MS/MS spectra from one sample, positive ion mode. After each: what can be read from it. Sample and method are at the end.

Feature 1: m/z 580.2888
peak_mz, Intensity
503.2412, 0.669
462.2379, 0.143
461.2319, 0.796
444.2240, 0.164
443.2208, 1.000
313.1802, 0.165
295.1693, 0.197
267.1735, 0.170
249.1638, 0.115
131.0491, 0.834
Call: Ion formula C33H42NO8+; adduct and structure open. (p = 1.00). RT = 8.0 min.
Assigned peaks: 131.0491 = C9H7O+ | 267.1735 = C19H23O+ | 313.1802 = C23H23N+• | 461.2319 = C32H31NO2+• | 503.2412 = C31H35O6+ loss of C2H7NO2

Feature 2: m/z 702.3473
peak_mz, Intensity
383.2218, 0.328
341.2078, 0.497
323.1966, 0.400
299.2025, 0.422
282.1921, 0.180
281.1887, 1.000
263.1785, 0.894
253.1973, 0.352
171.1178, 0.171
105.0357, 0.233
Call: Ion formula C37H52NO12+; adduct and structure open. (p = 0.99). RT = 7.9 min.
Assigned peaks: 263.1785 = C20H23+ | 281.1887 = C20H25O+ | 323.1966 = C22H27O2+ | 341.2078 = C22H29O3+ | 383.2218 = C27H29NO+•

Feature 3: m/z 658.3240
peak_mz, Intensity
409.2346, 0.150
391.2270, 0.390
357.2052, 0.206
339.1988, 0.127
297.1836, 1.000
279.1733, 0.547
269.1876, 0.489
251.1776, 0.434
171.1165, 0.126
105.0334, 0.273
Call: Ion formula C35H48NO11+; adduct and structure open. (p = 0.98). RT = 8.1 min.
Assigned peaks: 105.0334 = C7H5O+ | 171.1165 = C13H15+ | 251.1776 = C19H23+ | 269.1876 = C19H25O+ | 279.1733 = C20H23O+ | 297.1836 = C20H25O2+ | 339.1988 = C15H31O8+ | 409.2346 = C26H33O4+

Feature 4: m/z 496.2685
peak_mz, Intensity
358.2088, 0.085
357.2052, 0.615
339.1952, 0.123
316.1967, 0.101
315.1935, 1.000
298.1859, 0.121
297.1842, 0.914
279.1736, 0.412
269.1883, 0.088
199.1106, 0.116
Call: Ion formula C29H38NO6+; adduct and structure open. Likely class: Prenol lipids. (p = 1.00). RT = 7.7 min.
Assigned peaks: 199.1106 = C14H15O+ | 269.1883 = C19H25O+ | 279.1736 = C20H23O+ | 297.1842 = C20H25O2+ | 315.1935 = C20H27O3+

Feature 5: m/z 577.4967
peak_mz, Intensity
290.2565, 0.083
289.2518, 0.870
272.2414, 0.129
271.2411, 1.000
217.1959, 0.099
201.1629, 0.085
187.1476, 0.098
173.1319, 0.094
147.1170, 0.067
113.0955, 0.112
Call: Ion formula C40H65O2+; adduct and structure open. (p = 0.99). RT = 7.8 min.
Assigned peaks: 113.0955 = C7H13O+ | 173.1319 = C13H17+ | 187.1476 = C14H19+ | 201.1629 = C15H21+ | 271.2411 = C20H31+ | 289.2518 = C20H33O+

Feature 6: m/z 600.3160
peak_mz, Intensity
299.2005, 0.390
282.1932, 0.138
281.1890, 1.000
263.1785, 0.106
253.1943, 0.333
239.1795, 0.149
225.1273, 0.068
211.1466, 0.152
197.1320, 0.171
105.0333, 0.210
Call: Ion C33H46NO9+, likely [M+NH4]+ of C33H42O9; structure open. Likely class: Prenol lipids. (p = 0.99). RT = 7.7 min.
Assigned peaks: 105.0333 = C7H5O+ | 197.1320 = C15H17+ | 211.1466 = C16H19+ | 253.1943 = C19H25+ | 263.1785 = C20H23+ | 281.1890 = C20H25O+

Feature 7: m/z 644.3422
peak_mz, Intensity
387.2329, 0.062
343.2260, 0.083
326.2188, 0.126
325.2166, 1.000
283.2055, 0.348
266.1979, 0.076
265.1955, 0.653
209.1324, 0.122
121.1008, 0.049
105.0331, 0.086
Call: Not annotated. RT = 8.2 min

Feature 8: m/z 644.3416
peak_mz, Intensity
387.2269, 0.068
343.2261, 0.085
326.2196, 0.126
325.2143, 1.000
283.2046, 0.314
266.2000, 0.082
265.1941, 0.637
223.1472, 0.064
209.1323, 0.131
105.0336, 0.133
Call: Ion C35H50NO10+, likely [M+NH4]+ of C35H46O10; structure open. (p = 0.92). RT = 8.1 min.
Assigned peaks: 105.0336 = C7H5O+ | 223.1472 = C17H19+ | 265.1941 = C20H25+ | 283.2046 = C20H27O+ | 325.2143 = C22H29O2+ | 387.2269 = C27H31O2+

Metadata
Species: Euphorbia lagascae
Acquired on: maXis
Material: whole plant, pooled specimens
Method: LC-MS/MS reverse phase C18, ESI positive, qTOF maXis II
Setting: botanical garden greenhouse
Extract: ethyl acetate then acetonitrile
Data set: Metabolomic profiles of 43 Euphorbia species
Tags: Euphorbia, LC-MS
